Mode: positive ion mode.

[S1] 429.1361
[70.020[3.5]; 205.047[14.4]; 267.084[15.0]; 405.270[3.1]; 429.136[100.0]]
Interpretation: Ion C17H26NaO11+, likely [M+Na]+ of C17H26O11; structure open. Elutes at 22 s.
Peak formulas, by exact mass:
205.047 C9H10NaO4+
267.084 C11H16NaO6+
429.136 C17H26NaO11+ precursor

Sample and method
Mass spectrometer: Q Exactive
Sample: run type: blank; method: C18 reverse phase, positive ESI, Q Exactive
Keywords: SEED, untargeted metabolomics, fecal
MassIVE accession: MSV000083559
